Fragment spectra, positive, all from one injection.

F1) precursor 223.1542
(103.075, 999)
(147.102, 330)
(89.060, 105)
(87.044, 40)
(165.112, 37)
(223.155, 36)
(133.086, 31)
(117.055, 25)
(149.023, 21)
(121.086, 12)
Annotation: Ion formula C10H23O5+; adduct and structure open. Elutes at 3.4 min.
Fragment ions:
  223.155: C10H23O5+ precursor
  147.102: C7H15O3+
  103.075: C5H11O2+
  89.060: C4H9O2+
  87.044: C4H7O2+

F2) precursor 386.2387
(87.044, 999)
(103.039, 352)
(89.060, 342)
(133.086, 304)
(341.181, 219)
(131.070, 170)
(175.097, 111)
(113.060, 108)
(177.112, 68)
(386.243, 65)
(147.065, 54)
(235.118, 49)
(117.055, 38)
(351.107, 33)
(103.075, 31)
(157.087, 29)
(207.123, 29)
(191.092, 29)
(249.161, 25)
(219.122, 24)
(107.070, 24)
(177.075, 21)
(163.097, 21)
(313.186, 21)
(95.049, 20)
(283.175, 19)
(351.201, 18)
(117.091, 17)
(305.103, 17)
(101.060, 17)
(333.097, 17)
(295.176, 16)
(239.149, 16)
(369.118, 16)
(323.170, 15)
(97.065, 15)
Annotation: Likely formula C16H32O9 ([M+NH4]+, ion C16H36NO9+). Elutes at 3.4 min.
Chance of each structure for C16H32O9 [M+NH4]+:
  CCOC(=O)COCCOCCOCCOCCOCCOCCO (16%)
  none of these (84%)
Fragment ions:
  386.243: C16H36NO9+ precursor
  341.181: C14H29O9+
  177.112: C8H17O4+
  175.097: C8H15O4+
  147.065: C6H11O4+
  131.070: C6H11O3+
  113.060: C6H9O2+
  103.039: C4H7O3+
  89.060: C4H9O2+
  87.044: C4H7O2+

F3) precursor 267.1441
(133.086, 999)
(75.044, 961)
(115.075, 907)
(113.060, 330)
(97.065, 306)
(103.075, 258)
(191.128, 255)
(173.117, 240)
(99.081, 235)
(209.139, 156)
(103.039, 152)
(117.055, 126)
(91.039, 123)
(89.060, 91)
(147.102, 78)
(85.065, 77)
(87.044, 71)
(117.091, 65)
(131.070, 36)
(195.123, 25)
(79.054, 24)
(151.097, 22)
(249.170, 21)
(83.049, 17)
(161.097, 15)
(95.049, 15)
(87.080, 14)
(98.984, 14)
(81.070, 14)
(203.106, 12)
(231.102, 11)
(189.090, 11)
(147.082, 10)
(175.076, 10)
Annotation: Ion formula C11H23O7+; adduct and structure open. Elutes at 3.4 min.
Fragment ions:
  209.139: C9H21O5+
  191.128: C9H19O4+
  173.117: C9H17O3+
  147.102: C7H15O3+
  117.091: C6H13O2+
  117.055: C5H9O3+
  115.075: C6H11O2+
  113.060: C6H9O2+
  103.075: C5H11O2+
  103.039: C4H7O3+
  99.081: C6H11O+
  97.065: C6H9O+
  91.039: C3H7O3+
  89.060: C4H9O2+
  87.044: C4H7O2+
  85.065: C5H9O+
  75.044: C3H7O2+

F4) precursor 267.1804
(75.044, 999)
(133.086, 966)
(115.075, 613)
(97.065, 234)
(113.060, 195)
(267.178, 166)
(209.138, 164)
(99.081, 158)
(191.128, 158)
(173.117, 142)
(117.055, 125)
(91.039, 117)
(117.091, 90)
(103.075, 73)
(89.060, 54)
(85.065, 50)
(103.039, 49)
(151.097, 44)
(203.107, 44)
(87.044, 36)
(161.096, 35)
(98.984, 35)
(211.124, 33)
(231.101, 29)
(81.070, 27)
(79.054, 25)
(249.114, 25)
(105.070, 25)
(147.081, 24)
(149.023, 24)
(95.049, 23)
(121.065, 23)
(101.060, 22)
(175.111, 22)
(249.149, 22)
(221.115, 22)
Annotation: Likely formula C12H26O6 ([M+H]+, ion C12H27O6+). Elutes at 3.4 min.
Chance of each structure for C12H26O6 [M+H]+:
  1-[2,3-bis(2-hydroxypropoxy)propoxy]propan-2-ol, CC(O)COCC(COCC(C)O)OCC(C)O (17%)
  CC(O)COCC(O)COCC(C)OCC(C)O (in silico) (7%)
  3-[2,3-bis(3-hydroxypropoxy)propoxy]propan-1-ol, OCCCOCC(COCCCO)OCCCO (4%)
  2-[2,3-bis(2-hydroxypropoxy)propoxy]propan-1-ol, CC(O)COCC(COC(C)CO)OCC(C)O (4%)
  none of these (68%)
Fragment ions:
  267.178: C12H27O6+ precursor
  209.138: C9H21O5+
  191.128: C9H19O4+
  173.117: C9H17O3+
  151.097: C6H15O4+
  117.091: C6H13O2+
  117.055: C5H9O3+
  115.075: C6H11O2+
  113.060: C6H9O2+
  103.075: C5H11O2+
  103.039: C4H7O3+
  99.081: C6H11O+
  97.065: C6H9O+
  91.039: C3H7O3+
  89.060: C4H9O2+
  85.065: C5H9O+
  75.044: C3H7O2+

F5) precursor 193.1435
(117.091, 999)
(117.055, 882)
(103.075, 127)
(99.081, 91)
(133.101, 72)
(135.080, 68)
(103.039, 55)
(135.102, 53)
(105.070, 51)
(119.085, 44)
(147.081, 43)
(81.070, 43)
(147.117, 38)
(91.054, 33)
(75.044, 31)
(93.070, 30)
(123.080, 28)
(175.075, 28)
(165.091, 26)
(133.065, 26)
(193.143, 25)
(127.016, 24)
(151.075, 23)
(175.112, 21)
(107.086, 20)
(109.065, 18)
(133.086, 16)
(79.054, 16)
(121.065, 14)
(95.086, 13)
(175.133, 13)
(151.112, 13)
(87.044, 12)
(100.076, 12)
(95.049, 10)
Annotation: Likely formula C9H20O4 ([M+H]+, ion C9H21O4+). Elutes at 3.5 min.
Fragment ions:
  193.143: C9H21O4+ precursor
  135.102: C6H15O3+
  117.091: C6H13O2+
  105.070: C8H9+
  103.075: C5H11O2+
  103.039: C4H7O3+
  99.081: C6H11O+
  81.070: C6H9+

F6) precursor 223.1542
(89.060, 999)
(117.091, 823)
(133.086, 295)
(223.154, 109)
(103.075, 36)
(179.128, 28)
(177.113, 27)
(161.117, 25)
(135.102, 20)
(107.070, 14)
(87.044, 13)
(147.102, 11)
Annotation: Ion formula C10H23O5+; adduct and structure open. Elutes at 3.5 min.
Fragment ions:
  223.154: C10H23O5+ precursor
  117.091: C6H13O2+
  89.060: C4H9O2+

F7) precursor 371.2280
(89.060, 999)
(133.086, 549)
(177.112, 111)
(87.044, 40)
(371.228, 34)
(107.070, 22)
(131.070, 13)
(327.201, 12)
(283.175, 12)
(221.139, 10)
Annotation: Ion formula C16H35O9+; adduct and structure open. Elutes at 3.5 min.
Fragment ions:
  371.228: C16H35O9+ precursor
  177.112: C8H17O4+
  89.060: C4H9O2+

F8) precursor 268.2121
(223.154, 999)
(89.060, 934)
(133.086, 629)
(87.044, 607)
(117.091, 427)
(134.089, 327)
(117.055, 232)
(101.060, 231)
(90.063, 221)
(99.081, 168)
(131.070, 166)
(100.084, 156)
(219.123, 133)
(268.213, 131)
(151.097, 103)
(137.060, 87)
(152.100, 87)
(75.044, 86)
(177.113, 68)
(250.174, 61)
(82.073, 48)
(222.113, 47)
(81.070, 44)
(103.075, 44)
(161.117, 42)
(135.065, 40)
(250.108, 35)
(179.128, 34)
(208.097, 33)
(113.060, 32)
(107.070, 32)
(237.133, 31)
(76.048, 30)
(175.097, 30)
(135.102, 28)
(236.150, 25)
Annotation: Likely formula C12H26O5 ([M+NH4]+, ion C12H30NO5+). Elutes at 3.5 min.
Fragment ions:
  268.213: C12H30NO5+ precursor
  223.154: C10H23O5+
  151.097: C6H15O4+
  131.070: C6H11O3+
  117.091: C6H13O2+
  117.055: C5H9O3+
  103.075: C5H11O2+
  101.060: C5H9O2+
  99.081: C6H11O+
  89.060: C4H9O2+
  87.044: C4H7O2+
  81.070: C6H9+
  75.044: C3H7O2+

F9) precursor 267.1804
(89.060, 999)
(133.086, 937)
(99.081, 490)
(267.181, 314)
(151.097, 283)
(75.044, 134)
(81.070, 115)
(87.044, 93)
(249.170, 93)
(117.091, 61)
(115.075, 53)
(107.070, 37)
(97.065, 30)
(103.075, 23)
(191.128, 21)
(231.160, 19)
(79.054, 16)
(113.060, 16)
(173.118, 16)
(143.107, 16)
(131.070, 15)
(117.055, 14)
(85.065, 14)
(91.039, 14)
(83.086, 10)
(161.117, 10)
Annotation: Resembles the [M+H]+ spectrum of Tetraethyleneglycol monobutyl ether (CCCCOCCOCCOCCOCCO, m/z 251.1853); the precursor differs by +O. That gives C12H26O6 ([M+H]+). The link is tentative. Elutes at 3.5 min.
Fragment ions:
  267.181: C12H27O6+ precursor
  161.117: C8H17O3+
  151.097: C6H15O4+
  117.091: C6H13O2+
  107.070: C4H11O3+
  103.075: C5H11O2+
  99.081: C6H11O+
  89.060: C4H9O2+
  87.044: C4H7O2+
  83.086: C6H11+
  75.044: C3H7O2+

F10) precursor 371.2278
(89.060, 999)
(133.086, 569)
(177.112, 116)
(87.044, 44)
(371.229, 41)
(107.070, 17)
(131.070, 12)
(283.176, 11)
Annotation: Ion formula C16H35O9+; adduct and structure open. Possibly formed in the source. Elutes at 3.6 min.
Fragment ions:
  371.229: C16H35O9+ precursor
  177.112: C8H17O4+
  89.060: C4H9O2+
  87.044: C4H7O2+

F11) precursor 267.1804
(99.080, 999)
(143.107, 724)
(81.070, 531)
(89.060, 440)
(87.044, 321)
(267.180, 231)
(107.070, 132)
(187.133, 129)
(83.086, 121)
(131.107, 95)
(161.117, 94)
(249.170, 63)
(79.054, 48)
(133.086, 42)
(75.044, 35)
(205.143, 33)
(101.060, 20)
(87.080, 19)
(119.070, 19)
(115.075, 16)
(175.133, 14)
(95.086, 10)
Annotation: Ion formula C12H27O6+; adduct and structure open. Elutes at 3.7 min.
Fragment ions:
  267.180: C12H27O6+ precursor
  249.170: C12H25O5+
  187.133: C10H19O3+
  161.117: C8H17O3+
  143.107: C8H15O2+
  131.107: C7H15O2+
  107.070: C4H11O3+
  99.080: C6H11O+
  89.060: C4H9O2+
  87.044: C4H7O2+
  83.086: C6H11+
  81.070: C6H9+
  79.054: C6H7+

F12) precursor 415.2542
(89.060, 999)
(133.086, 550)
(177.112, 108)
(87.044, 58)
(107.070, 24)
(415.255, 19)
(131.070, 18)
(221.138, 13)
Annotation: Level 3: C18H38O10 | [M+H]+ | Nonaethylene glycol or isomer | OCCOCCOCCOCCOCCOCCOCCOCCOCCO. Elutes at 3.8 min.
Fragment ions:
  415.255: C18H39O10+ precursor
  221.138: C10H21O5+
  177.112: C8H17O4+
  131.070: C6H11O3+
  107.070: C4H11O3+
  89.060: C4H9O2+
  87.044: C4H7O2+

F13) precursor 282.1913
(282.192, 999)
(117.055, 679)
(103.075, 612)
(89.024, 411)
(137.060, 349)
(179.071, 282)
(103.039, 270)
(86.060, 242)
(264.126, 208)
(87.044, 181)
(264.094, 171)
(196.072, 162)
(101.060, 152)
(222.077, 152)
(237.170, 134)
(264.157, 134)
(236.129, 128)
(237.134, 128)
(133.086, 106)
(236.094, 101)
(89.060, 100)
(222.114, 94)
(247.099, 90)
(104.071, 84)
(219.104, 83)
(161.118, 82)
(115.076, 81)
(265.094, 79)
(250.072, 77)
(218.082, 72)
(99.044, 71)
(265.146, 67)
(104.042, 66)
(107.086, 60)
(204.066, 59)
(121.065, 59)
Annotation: Ion formula C12H28NO6+; adduct and structure open. Elutes at 3.8 min.
Fragment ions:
  282.192: C12H28NO6+ precursor
  237.170: C11H25O5+
  237.134: C10H21O6+
  161.118: C8H17O3+
  137.060: C8H9O2+
  121.065: C8H9O+
  117.055: C5H9O3+
  115.076: C6H11O2+
  107.086: C8H11+
  103.075: C5H11O2+
  103.039: C4H7O3+
  101.060: C5H9O2+
  99.044: C5H7O2+
  89.060: C4H9O2+
  89.024: C3H5O3+
  87.044: C4H7O2+

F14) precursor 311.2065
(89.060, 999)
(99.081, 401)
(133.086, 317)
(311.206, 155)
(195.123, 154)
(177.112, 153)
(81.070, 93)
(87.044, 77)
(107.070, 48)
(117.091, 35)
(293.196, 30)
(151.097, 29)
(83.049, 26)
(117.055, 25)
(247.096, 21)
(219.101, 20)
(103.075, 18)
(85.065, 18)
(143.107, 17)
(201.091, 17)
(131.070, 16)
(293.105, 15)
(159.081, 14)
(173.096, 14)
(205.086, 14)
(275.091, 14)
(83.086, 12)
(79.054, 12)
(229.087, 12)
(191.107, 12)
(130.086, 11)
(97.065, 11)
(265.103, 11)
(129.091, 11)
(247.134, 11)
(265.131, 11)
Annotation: Likely formula C14H30O7 ([M+H]+, ion C14H31O7+). Elutes at 3.9 min.
Chance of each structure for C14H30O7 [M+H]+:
  CCC(CO)(CO)COCCOCCOCCOCCO (49%)
  none of these (51%)
Fragment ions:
  311.206: C14H31O7+ precursor
  195.123: C8H19O5+
  177.112: C8H17O4+
  107.070: C4H11O3+
  99.081: C6H11O+
  89.060: C4H9O2+
  87.044: C4H7O2+
  81.070: C6H9+

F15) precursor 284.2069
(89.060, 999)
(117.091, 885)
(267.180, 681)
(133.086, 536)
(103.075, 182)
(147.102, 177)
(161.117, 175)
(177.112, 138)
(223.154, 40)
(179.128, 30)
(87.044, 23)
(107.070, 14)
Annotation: Likely formula C12H26O6 ([M+NH4]+, ion C12H30NO6+). Elutes at 3.9 min.
Chance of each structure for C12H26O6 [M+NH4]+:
  3,6,9,12,15-Pentaoxaheptadecan-1-ol, CCOCCOCCOCCOCCOCCO (30%)
  none of these (70%)
Fragment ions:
  267.180: C12H27O6+
  147.102: C7H15O3+
  117.091: C6H13O2+
  103.075: C5H11O2+
  89.060: C4H9O2+

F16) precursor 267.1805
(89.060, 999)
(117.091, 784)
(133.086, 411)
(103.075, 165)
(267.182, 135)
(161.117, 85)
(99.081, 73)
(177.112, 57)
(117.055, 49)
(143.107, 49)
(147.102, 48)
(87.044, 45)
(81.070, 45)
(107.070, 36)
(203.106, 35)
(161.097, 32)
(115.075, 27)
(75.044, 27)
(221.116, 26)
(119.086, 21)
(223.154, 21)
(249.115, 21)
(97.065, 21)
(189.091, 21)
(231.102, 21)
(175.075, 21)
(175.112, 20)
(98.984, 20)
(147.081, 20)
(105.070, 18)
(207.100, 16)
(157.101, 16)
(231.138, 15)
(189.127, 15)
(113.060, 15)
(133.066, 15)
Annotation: Likely formula C12H26O6 ([M+H]+, ion C12H27O6+). Elutes at 3.9 min.
Chance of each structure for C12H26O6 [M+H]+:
  3,6,9,12,15-Pentaoxaheptadecan-1-ol, CCOCCOCCOCCOCCOCCO (35%)
  none of these (65%)
Fragment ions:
  267.182: C12H27O6+ precursor
  177.112: C8H17O4+
  161.117: C8H17O3+
  147.102: C7H15O3+
  143.107: C8H15O2+
  117.091: C6H13O2+
  117.055: C5H9O3+
  103.075: C5H11O2+
  99.081: C6H11O+
  89.060: C4H9O2+
  87.044: C4H7O2+
  81.070: C6H9+

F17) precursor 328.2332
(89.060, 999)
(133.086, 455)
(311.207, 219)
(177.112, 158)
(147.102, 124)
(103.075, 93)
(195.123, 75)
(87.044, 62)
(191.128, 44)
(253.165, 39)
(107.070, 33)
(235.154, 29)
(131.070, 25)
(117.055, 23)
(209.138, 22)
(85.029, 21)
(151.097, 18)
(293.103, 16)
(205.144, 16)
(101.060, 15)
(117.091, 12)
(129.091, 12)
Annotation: Likely formula C14H30O7 ([M+NH4]+, ion C14H34NO7+). Likely class: Organooxygen compounds. Elutes at 3.9 min.
Chance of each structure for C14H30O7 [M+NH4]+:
  OCCCOCCOCCOCCOCCOCCCO (10%)
  OCCCOCCCOCCOCCOCCOCCO (in silico) (5%)
  CC(O)COC(C)COCCOCCOCCOCCO (in silico) (4%)
  none of these (81%)
Fragment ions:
  311.207: C14H31O7+
  195.123: C8H19O5+
  177.112: C8H17O4+
  147.102: C7H15O3+
  103.075: C5H11O2+
  89.060: C4H9O2+
  87.044: C4H7O2+

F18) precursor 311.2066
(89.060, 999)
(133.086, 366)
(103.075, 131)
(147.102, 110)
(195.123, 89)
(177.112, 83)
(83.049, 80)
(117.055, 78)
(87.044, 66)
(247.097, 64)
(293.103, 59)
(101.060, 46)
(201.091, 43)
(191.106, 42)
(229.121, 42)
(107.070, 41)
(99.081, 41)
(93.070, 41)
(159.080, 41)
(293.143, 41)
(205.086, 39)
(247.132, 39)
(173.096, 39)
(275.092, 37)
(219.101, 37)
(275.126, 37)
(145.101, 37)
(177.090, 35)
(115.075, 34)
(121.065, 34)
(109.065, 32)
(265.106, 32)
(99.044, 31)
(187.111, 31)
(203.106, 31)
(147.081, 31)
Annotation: Likely formula C14H30O7 ([M+H]+, ion C14H31O7+). Elutes at 4.0 min.
Fragment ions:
  195.123: C8H19O5+
  177.112: C8H17O4+
  159.080: C11H11O+
  147.102: C7H15O3+
  117.055: C5H9O3+
  107.070: C4H11O3+
  103.075: C5H11O2+
  101.060: C5H9O2+
  99.081: C6H11O+
  93.070: C7H9+
  89.060: C4H9O2+
  87.044: C4H7O2+
  83.049: C5H7O+

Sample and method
Source given for the study: environmental samples
MS platform: Q Exactive
Preparation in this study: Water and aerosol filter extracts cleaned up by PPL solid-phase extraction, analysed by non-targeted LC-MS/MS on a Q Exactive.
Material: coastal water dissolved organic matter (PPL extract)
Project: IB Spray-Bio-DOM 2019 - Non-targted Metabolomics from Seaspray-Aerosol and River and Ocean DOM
